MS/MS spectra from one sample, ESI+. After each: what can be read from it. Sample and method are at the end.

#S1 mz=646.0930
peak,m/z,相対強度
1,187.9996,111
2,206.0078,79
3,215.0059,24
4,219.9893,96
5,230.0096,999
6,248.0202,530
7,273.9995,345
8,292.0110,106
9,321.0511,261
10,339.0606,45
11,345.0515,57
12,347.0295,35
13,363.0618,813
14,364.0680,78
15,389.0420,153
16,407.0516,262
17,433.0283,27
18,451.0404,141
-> No confident match or formula. Retention time: 1.3 min.

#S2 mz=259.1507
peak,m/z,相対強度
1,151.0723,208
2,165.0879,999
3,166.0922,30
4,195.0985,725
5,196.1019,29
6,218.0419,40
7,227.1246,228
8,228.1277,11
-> Likely formula C9H18N6O3 ([M+H]+, ion C9H19N6O3+). Class: Triazines. (p = 0.97). Retention time: 1.4 min.
Candidates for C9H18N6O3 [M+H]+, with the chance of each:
COCNc1nc(NCOC)nc(NCOC)n1, p=0.45
COCNc1nc(N)nc(N(COC)COC)n1, p=0.24
something else, p=0.31
Peak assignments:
165.0879 C6H9N6+ (C3H10O3 lost)
195.0985 C7H11N6O+ (C2H8O2 lost)
227.1246 C8H15N6O2+ (CH4O lost)

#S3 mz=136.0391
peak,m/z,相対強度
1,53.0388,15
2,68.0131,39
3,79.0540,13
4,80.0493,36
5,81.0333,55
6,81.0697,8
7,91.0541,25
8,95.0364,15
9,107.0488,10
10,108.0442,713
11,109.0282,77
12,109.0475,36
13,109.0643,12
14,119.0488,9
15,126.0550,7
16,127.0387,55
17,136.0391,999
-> The ion is C7H6NO2+. (p = 0.98). Retention time: 1.4 min.
Peak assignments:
68.0131 C3H2NO+ (C4H4O lost)
80.0493 C5H6N+ (C2O2 lost)
81.0333 C5H5O+ (C2HNO lost)
108.0442 C6H6NO+ (CO lost)
109.0282 C6H5O2+ (HCN lost)
136.0391 precursor

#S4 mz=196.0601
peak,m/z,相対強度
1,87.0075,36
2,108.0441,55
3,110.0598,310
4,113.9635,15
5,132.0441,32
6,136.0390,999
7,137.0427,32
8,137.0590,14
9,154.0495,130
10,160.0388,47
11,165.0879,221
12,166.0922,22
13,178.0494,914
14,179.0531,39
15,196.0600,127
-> Likely formula C9H9NO4 ([M+H]+, ion C9H10NO4+). (p = 1.00). Retention time: 1.4 min.
Peak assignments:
108.0441 C6H6NO+ (C3H4O3 lost)
110.0598 C6H8NO+ (C3H2O3 lost)
136.0390 C7H6NO2+ (C2H4O2 lost)
154.0495 C7H8NO3+ (C2H2O lost)
160.0388 C9H6NO2+ (2 H2O lost)
178.0494 C9H8NO3+ (H2O lost)
196.0600 precursor

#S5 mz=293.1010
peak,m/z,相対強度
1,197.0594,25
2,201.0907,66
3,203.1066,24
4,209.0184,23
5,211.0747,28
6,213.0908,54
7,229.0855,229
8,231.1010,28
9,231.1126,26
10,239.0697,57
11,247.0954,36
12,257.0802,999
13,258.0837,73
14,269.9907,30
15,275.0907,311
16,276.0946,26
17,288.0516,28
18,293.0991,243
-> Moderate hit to Altenuene, COc1cc(O)c2c(c1)C1=CC(O)C(O)CC1(C)OC2=O; C15H16O6 as [M+H]+. The formula is firmer than the structure. Belongs to Organoheterocyclic compounds > Benzopyrans. Retention time: 1.5 min.
Peak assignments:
197.0594 C13H9O2+ (C2H8O4 lost)
201.0907 C13H13O2+ (C2H4O4 lost)
203.1066 C13H15O2+ (C2H2O4 lost)
211.0747 C14H11O2+ (CH6O4 lost)
213.0908 C14H13O2+ (CH4O4 lost)
229.0855 C14H13O3+ (CH2O2 + H2O lost)
231.1010 C14H15O3+ (CH2O3 lost)
239.0697 C15H11O3+ (3 H2O lost)
247.0954 C14H15O4+ (CH2O2 lost)
257.0802 C15H13O4+ (2 H2O lost)
275.0907 C15H15O5+ (H2O lost)
293.0991 precursor

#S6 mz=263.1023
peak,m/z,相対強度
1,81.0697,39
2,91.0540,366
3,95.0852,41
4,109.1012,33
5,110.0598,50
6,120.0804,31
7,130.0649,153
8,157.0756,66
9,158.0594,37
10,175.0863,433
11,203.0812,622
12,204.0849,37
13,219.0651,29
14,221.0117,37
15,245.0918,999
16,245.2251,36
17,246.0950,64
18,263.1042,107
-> Likely formula C13H14N2O4 ([M+H]+, ion C13H15N2O4+). (p = 0.97). Retention time: 1.5 min.
Candidates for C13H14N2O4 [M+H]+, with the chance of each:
O=C(O)CC1NC(=O)C(Cc2ccccc2)NC1=O, p=0.46
something else, p=0.54
Peak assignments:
91.0540 C7H7+
95.0852 C7H11+
110.0598 C6H8NO+
130.0649 C9H8N+
157.0756 C10H9N2+
175.0863 C10H11N2O+ (C3H4O3 lost)
203.0812 C11H11N2O2+ (C2H4O2 lost)
245.0918 C13H13N2O3+ (H2O lost)
263.1042 precursor

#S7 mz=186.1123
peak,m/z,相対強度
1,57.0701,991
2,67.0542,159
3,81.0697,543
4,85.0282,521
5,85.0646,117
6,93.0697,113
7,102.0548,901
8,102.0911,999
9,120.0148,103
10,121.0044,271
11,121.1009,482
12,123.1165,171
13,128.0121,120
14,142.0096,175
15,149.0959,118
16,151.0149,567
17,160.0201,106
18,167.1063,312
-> The ion is C9H16NO3+. (p = 0.96). Retention time: 1.5 min.
Peak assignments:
57.0701 C4H9+
67.0542 C5H7+
81.0697 C6H9+
85.0282 C4H5O2+
85.0646 C5H9O+
93.0697 C7H9+ (C2H7NO3 lost)
102.0548 C4H8NO2+ (C5H8O lost)
102.0911 C5H12NO+ (C4H4O2 lost)

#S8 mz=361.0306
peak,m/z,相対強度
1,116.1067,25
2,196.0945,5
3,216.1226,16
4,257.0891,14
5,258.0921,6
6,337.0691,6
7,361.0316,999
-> No confident match or formula. Retention time: 1.5 min.

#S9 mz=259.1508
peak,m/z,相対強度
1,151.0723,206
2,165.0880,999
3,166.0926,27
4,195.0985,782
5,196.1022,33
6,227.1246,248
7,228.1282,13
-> Likely formula C9H18N6O3 ([M+H]+, ion C9H19N6O3+). Class: Triazines. (p = 0.97). Retention time: 1.5 min.
Candidates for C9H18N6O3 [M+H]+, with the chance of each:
COCNc1nc(NCOC)nc(NCOC)n1, p=0.45
COCNc1nc(N)nc(N(COC)COC)n1, p=0.24
something else, p=0.31
Peak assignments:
165.0880 C6H9N6+ (C3H10O3 lost)
195.0985 C7H11N6O+ (C2H8O2 lost)
227.1246 C8H15N6O2+ (CH4O lost)

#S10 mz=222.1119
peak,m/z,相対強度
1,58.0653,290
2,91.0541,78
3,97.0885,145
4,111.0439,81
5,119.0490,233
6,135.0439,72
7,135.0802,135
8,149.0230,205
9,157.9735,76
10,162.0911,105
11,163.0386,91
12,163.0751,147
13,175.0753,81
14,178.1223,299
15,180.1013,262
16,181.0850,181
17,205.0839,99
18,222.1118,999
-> The ion is C12H16NO3+. (p = 0.99). Retention time: 1.6 min.
Peak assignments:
58.0653 C3H8N+
91.0541 C7H7+
111.0439 C6H7O2+
119.0490 C8H7O+
135.0439 C8H7O2+ (C4H9NO lost)
135.0802 C9H11O+ (C3H5NO2 lost)
149.0230 C8H5O3+ (C4H11N lost)
162.0911 C10H12NO+ (C2H4O2 lost)
163.0386 C9H7O3+ (C3H9N lost)
163.0751 C10H11O2+ (C2H5NO lost)
175.0753 C11H11O2+ (CH5NO lost)
178.1223 C11H16NO+ (CO2 lost)
180.1013 C10H14NO2+ (C2H2O lost)
181.0850 C10H13O3+ (C2H3N lost)
222.1118 precursor

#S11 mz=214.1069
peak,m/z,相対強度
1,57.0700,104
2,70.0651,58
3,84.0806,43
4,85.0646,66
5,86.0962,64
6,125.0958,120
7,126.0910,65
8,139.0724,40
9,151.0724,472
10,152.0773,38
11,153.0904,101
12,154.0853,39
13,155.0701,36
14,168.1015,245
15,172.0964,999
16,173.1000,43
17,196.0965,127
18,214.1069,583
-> The ion is C10H16NO4+. (p = 1.00). Retention time: 1.6 min.
Peak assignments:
57.0700 C4H9+
70.0651 C4H8N+
84.0806 C5H10N+
85.0646 C5H9O+
86.0962 C5H12N+
125.0958 C8H13O+ (C2H3NO3 lost)
126.0910 C7H12NO+ (C3H4O3 lost)
153.0904 C9H13O2+ (CH3NO2 lost)
168.1015 C9H14NO2+ (CH2O2 lost)
172.0964 C8H14NO3+ (C2H2O lost)
196.0965 C10H14NO3+ (H2O lost)
214.1069 precursor

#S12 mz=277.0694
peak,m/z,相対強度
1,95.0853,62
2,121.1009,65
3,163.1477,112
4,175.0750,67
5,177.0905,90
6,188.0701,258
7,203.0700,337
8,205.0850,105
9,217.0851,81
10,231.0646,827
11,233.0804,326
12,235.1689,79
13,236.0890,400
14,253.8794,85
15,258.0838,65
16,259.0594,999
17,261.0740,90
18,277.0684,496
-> Likely formula C14H12O6 ([M+H]+, ion C14H13O6+). (p = 0.93). Retention time: 1.6 min.
Peak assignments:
175.0750 C11H11O2+
177.0905 C11H13O2+ (C3O4 lost)
203.0700 C12H11O3+ (C2H2O3 lost)
205.0850 C12H13O3+ (C2O3 lost)
231.0646 C13H11O4+ (CH2O2 lost)
233.0804 C13H13O4+ (CO2 lost)
259.0594 C14H11O5+ (H2O lost)
277.0684 precursor

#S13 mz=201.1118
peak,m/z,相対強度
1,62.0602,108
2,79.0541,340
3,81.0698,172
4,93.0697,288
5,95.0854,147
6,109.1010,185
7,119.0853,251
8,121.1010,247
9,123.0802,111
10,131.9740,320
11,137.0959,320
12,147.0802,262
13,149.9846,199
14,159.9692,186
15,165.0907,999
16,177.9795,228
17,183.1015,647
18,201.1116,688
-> The ion is C10H17O4+. (p = 1.00). Retention time: 1.6 min.
Peak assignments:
79.0541 C6H7+
81.0698 C6H9+
93.0697 C7H9+
95.0854 C7H11+
109.1010 C8H13+ (C2H4O4 lost)
119.0853 C9H11+ (CH6O4 lost)
121.1010 C9H13+ (CH4O4 lost)
123.0802 C8H11O+ (C2H6O3 lost)
137.0959 C9H13O+ (CH2O2 + H2O lost)
147.0802 C10H11O+ (3 H2O lost)
165.0907 C10H13O2+ (2 H2O lost)
183.1015 C10H15O3+ (H2O lost)
201.1116 precursor

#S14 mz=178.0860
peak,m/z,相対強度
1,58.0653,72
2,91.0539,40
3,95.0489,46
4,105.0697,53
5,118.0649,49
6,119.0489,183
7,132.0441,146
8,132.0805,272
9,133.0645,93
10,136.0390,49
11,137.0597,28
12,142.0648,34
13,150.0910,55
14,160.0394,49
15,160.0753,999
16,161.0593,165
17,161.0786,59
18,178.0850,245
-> The ion is C10H12NO2+. (p = 1.00). Retention time: 1.6 min.
Candidates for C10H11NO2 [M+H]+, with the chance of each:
5-Hydroxytryptophol, OCCc1c[nH]c2ccc(O)cc12, p=0.11
2-(1H-indol-3-yl)ethane-1,1-diol, OC(O)Cc1c[nH]c2ccccc12, p=0.04
something else, p=0.85
Peak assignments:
58.0653 C3H8N+
95.0489 C6H7O+ (C4H5NO lost)
105.0697 C8H9+ (C2H3NO2 lost)
118.0649 C8H8N+ (C2H4O2 lost)
119.0489 C8H7O+ (C2H5NO lost)
132.0441 C8H6NO+ (C2H6O lost)
132.0805 C9H10N+ (CH2O2 lost)
133.0645 C9H9O+ (CH3NO lost)
136.0390 C7H6NO2+ (C3H6 lost)
150.0910 C9H12NO+ (CO lost)
160.0753 C10H10NO+ (H2O lost)
161.0593 C10H9O2+ (NH3 lost)
178.0850 precursor

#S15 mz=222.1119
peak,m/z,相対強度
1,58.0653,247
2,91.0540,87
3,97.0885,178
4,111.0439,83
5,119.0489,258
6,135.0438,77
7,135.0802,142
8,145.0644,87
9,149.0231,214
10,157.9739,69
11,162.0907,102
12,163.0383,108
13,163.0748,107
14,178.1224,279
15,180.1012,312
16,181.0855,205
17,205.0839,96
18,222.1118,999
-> The ion is C12H16NO3+. (p = 0.99). Retention time: 1.7 min.
Peak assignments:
58.0653 C3H8N+
91.0540 C7H7+
111.0439 C6H7O2+
119.0489 C8H7O+
135.0438 C8H7O2+ (C4H9NO lost)
135.0802 C9H11O+ (C3H5NO2 lost)
145.0644 C10H9O+ (C2H7NO2 lost)
149.0231 C8H5O3+ (C4H11N lost)
162.0907 C10H12NO+ (C2H4O2 lost)
163.0383 C9H7O3+ (C3H9N lost)
163.0748 C10H11O2+ (C2H5NO lost)
178.1224 C11H16NO+ (CO2 lost)
180.1012 C10H14NO2+ (C2H2O lost)
181.0855 C10H13O3+ (C2H3N lost)
222.1118 precursor

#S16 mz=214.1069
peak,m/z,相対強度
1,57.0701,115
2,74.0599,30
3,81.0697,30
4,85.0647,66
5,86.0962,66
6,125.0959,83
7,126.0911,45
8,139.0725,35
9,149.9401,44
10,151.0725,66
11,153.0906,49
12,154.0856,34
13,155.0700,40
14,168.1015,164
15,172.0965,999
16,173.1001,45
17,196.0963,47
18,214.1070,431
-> Likely formula C10H15NO4 ([M+H]+, ion C10H16NO4+). (p = 0.78). Retention time: 1.8 min.
Peak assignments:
57.0701 C4H9+
85.0647 C5H9O+
86.0962 C5H12N+
125.0959 C8H13O+ (C2H3NO3 lost)
126.0911 C7H12NO+ (C3H4O3 lost)
153.0906 C9H13O2+ (CH3NO2 lost)
155.0700 C8H11O3+ (C2H5NO lost)
168.1015 C9H14NO2+ (CH2O2 lost)
172.0965 C8H14NO3+ (C2H2O lost)
196.0963 C10H14NO3+ (H2O lost)
214.1070 precursor

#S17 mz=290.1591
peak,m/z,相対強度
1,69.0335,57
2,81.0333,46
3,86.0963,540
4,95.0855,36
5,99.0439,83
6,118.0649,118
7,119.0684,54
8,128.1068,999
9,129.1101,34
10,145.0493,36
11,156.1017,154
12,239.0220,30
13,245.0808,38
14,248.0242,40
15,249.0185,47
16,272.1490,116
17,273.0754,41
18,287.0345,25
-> Likely formula C13H23NO6 ([M+H]+, ion C13H24NO6+). (p = 0.89). Retention time: 1.8 min.
Peak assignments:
69.0335 C4H5O+
81.0333 C5H5O+
86.0963 C5H12N+
99.0439 C5H7O2+
118.0649 C8H8N+
128.1068 C7H14NO+
156.1017 C8H14NO2+
272.1490 C13H22NO5+ (H2O lost)

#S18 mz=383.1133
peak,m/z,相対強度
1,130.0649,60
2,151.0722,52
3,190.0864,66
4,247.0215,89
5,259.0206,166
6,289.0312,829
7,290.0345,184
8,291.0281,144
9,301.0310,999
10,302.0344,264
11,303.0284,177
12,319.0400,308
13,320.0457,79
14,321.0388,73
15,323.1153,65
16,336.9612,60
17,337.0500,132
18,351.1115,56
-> No annotation. Retention time: 1.8 min.

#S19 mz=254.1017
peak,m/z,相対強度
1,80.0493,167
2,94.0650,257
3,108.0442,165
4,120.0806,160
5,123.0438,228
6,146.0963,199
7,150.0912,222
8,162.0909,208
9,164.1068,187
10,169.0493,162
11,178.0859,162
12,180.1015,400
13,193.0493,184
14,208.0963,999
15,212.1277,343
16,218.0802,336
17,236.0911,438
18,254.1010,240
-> The ion is C12H16NO5+. (p = 1.00). Retention time: 1.8 min.
Peak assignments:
80.0493 C5H6N+
94.0650 C6H8N+
108.0442 C6H6NO+
120.0806 C8H10N+
123.0438 C7H7O2+
146.0963 C10H12N+
150.0912 C9H12NO+
162.0909 C10H12NO+ (C2H4O4 lost)
164.1068 C10H14NO+ (C2H2O4 lost)
169.0493 C8H9O4+ (C4H7NO lost)
178.0859 C10H12NO2+ (C2H4O3 lost)
180.1015 C10H14NO2+ (C2H2O3 lost)
193.0493 C10H9O4+ (C2H7NO lost)
208.0963 C11H14NO3+ (CH2O2 lost)
218.0802 C12H12NO3+ (2 H2O lost)
236.0911 C12H14NO4+ (H2O lost)
254.1010 precursor

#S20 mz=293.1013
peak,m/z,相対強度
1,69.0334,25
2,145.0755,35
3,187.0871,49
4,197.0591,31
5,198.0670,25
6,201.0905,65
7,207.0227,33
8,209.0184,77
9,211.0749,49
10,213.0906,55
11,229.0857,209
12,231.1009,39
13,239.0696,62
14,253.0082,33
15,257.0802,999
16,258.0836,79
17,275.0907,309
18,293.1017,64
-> Level 3: C15H16O6 | [M+H]+ | Altenuene or isomer | COc1cc(O)c2c(c1)C1=CC(O)C(O)CC1(C)OC2=O. Retention time: 1.8 min.
Peak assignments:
69.0334 C4H5O+
197.0591 C13H9O2+ (C2H8O4 lost)
201.0905 C13H13O2+ (C2H4O4 lost)
211.0749 C14H11O2+ (CH6O4 lost)
213.0906 C14H13O2+ (CH4O4 lost)
229.0857 C14H13O3+ (CH2O2 + H2O lost)
231.1009 C14H15O3+ (CH2O3 lost)
239.0696 C15H11O3+ (3 H2O lost)
257.0802 C15H13O4+ (2 H2O lost)
275.0907 C15H15O5+ (H2O lost)
293.1017 precursor

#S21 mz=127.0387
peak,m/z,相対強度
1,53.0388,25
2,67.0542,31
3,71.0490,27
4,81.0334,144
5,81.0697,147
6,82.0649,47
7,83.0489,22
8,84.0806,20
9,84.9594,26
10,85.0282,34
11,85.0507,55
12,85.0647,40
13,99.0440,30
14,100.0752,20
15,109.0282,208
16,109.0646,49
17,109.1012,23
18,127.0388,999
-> The ion is C6H7O3+. (p = 1.00). Retention time: 1.8 min.
Peak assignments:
53.0388 C4H5+ (C2H2O3 lost)
71.0490 C4H7O+ (C2O2 lost)
81.0334 C5H5O+ (CH2O2 lost)
83.0489 C5H7O+ (CO2 lost)
85.0282 C4H5O2+ (C2H2O lost)
99.0440 C5H7O2+ (CO lost)
109.0282 C6H5O2+ (H2O lost)
127.0388 precursor

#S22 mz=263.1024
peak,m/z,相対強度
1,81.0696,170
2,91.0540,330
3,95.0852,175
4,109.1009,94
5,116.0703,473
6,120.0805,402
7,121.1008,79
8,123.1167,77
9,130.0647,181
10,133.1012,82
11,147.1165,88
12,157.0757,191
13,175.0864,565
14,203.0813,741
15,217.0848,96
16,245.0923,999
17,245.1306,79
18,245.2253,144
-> Likely formula C13H14N2O4 ([M+H]+, ion C13H15N2O4+). Class: Carboxylic acids and derivatives. (p = 0.96). Retention time: 1.8 min.
Candidates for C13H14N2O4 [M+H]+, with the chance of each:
O=C(O)CC1NC(=O)C(Cc2ccccc2)NC1=O, p=0.46
something else, p=0.54
Peak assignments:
81.0696 C6H9+
91.0540 C7H7+
95.0852 C7H11+
116.0703 C5H10NO2+
120.0805 C8H10N+
121.1008 C9H13+
130.0647 C9H8N+
133.1012 C10H13+
147.1165 C11H15+
157.0757 C10H9N2+
175.0864 C10H11N2O+ (C3H4O3 lost)
203.0813 C11H11N2O2+ (C2H4O2 lost)
245.0923 C13H13N2O3+ (H2O lost)

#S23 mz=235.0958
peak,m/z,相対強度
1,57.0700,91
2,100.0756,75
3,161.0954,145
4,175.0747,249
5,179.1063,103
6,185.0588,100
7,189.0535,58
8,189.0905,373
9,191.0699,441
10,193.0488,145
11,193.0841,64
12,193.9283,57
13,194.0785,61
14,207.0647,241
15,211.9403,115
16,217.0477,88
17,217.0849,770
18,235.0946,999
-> Likely formula C13H14O4 ([M+H]+, ion C13H15O4+). (p = 0.81). Retention time: 1.8 min.
Peak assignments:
57.0700 C4H9+
161.0954 C11H13O+ (C2H2O3 lost)
175.0747 C11H11O2+ (C2H4O2 lost)
179.1063 C11H15O2+ (C2O2 lost)
185.0588 C12H9O2+ (CH6O2 lost)
189.0535 C11H9O3+ (C2H6O lost)
189.0905 C12H13O2+ (CH2O2 lost)
191.0699 C11H11O3+ (C2H4O lost)
193.0488 C10H9O4+ (C3H6 lost)
207.0647 C11H11O4+ (C2H4 lost)
217.0849 C13H13O3+ (H2O lost)
235.0946 precursor

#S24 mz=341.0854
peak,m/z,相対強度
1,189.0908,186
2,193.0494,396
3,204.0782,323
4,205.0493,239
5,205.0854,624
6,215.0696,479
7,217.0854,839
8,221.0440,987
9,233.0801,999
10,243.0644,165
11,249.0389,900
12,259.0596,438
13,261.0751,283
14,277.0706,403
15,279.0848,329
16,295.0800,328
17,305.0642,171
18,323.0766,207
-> Likely formula C15H16O9 ([M+H]+, ion C15H17O9+). (p = 0.99). Retention time: 1.9 min.
Peak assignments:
189.0908 C12H13O2+
193.0494 C10H9O4+
204.0782 C12H12O3+•
205.0493 C11H9O4+
205.0854 C12H13O3+
215.0696 C13H11O3+
217.0854 C13H13O3+
221.0440 C11H9O5+
233.0801 C13H13O4+
243.0644 C14H11O4+ (CH6O5 lost)
249.0389 C12H9O6+ (C3H8O3 lost)
259.0596 C14H11O5+ (CH6O4 lost)
261.0751 C14H13O5+ (CH4O4 lost)
277.0706 C14H13O6+ (CH2O2 + H2O lost)
279.0848 C14H15O6+ (CH2O3 lost)
295.0800 C14H15O7+ (CH2O2 lost)
305.0642 C15H13O7+ (2 H2O lost)
323.0766 C15H15O8+ (H2O lost)

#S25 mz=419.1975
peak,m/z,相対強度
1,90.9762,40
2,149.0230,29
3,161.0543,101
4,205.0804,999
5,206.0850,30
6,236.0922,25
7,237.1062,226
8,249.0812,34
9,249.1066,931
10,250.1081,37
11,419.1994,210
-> No annotation. Retention time: 1.9 min.

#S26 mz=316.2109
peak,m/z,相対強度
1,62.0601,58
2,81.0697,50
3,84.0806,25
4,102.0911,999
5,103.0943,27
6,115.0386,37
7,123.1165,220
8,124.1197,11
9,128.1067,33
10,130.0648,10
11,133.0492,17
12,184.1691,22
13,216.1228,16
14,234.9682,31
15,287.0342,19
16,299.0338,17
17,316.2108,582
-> Likely formula C16H29NO5 ([M+H]+, ion C16H30NO5+). Class: Fatty Acyls. (p = 0.91). Retention time: 1.9 min.
Candidates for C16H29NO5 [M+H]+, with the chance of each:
COC(=O)CCC(=O)OCCN1C(C)(C)CC(O)CC1(C)C, p=0.11
CC1(C)CC(OC(=O)CCCC(=O)O)CC(C)(C)N1CCO (in silico), p=0.03
COC(=O)CCC(=O)OC1CC(C)(C)N(CCO)C(C)(C)C1 (in silico), p=0.03
something else, p=0.83
Peak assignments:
62.0601 C2H8NO+
81.0697 C6H9+
102.0911 C5H12NO+
123.1165 C9H15+
316.2108 precursor

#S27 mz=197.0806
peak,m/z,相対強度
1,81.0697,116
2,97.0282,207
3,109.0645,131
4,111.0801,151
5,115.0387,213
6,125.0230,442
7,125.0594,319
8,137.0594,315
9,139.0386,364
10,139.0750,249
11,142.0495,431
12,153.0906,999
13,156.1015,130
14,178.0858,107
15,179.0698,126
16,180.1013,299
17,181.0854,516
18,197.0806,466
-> The ion is C10H13O4+. (p = 0.99). Retention time: 2.0 min.
Peak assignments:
81.0697 C6H9+
97.0282 C5H5O2+
109.0645 C7H9O+ (C3H4O3 lost)
111.0801 C7H11O+ (C3H2O3 lost)
115.0387 C5H7O3+ (C5H6O lost)
125.0230 C6H5O3+ (C4H8O lost)
125.0594 C7H9O2+ (C3H4O2 lost)
137.0594 C8H9O2+ (C2H4O2 lost)
139.0386 C7H7O3+ (C3H6O lost)
139.0750 C8H11O2+ (C2H2O2 lost)
153.0906 C9H13O2+ (CO2 lost)
179.0698 C10H11O3+ (H2O lost)
197.0806 precursor

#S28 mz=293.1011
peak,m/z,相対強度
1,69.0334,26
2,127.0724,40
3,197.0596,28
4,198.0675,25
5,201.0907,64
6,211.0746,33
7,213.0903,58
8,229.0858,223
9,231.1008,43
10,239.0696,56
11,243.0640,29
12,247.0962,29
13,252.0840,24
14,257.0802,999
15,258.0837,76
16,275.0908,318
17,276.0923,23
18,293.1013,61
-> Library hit: Altenuene; C15H16O6; [M+H]+; COc1cc(O)c2c(c1)C1=CC(O)C(O)CC1(C)OC2=O. Class: Benzopyrans. Retention time: 2.0 min.
Peak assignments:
69.0334 C4H5O+
197.0596 C13H9O2+ (C2H8O4 lost)
201.0907 C13H13O2+ (C2H4O4 lost)
211.0746 C14H11O2+ (CH6O4 lost)
213.0903 C14H13O2+ (CH4O4 lost)
229.0858 C14H13O3+ (CH2O2 + H2O lost)
231.1008 C14H15O3+ (CH2O3 lost)
239.0696 C15H11O3+ (3 H2O lost)
257.0802 C15H13O4+ (2 H2O lost)
275.0908 C15H15O5+ (H2O lost)
293.1013 precursor

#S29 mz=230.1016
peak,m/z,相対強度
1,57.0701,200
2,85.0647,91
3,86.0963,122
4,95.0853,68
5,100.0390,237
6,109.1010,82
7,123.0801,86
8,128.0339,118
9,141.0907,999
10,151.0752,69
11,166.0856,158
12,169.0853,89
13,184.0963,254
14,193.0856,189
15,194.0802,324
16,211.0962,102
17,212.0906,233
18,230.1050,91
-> Likely formula C10H15NO5 ([M+H]+, ion C10H16NO5+). (p = 0.81). Retention time: 2.0 min.
Peak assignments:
57.0701 C4H9+
85.0647 C5H9O+
86.0963 C5H12N+
95.0853 C7H11+
100.0390 C4H6NO2+
109.1010 C8H13+
123.0801 C8H11O+
128.0339 C5H6NO3+
141.0907 C8H13O2+ (C2H3NO3 lost)
151.0752 C9H11O2+ (CH5NO3 lost)
166.0856 C9H12NO2+ (CH2O2 + H2O lost)
169.0853 C9H13O3+ (CH3NO2 lost)
184.0963 C9H14NO3+ (CH2O2 lost)
194.0802 C10H12NO3+ (2 H2O lost)
212.0906 C10H14NO4+ (H2O lost)

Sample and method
Organism or sample type: Alternaria
Acquired on: Q Exactive
Method: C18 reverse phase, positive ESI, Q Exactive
Time: 3 weeks
Extract: ethyl acetate
Material: fungal culture extract
Project: Chemical and Genetic Fungal Diversity
Repository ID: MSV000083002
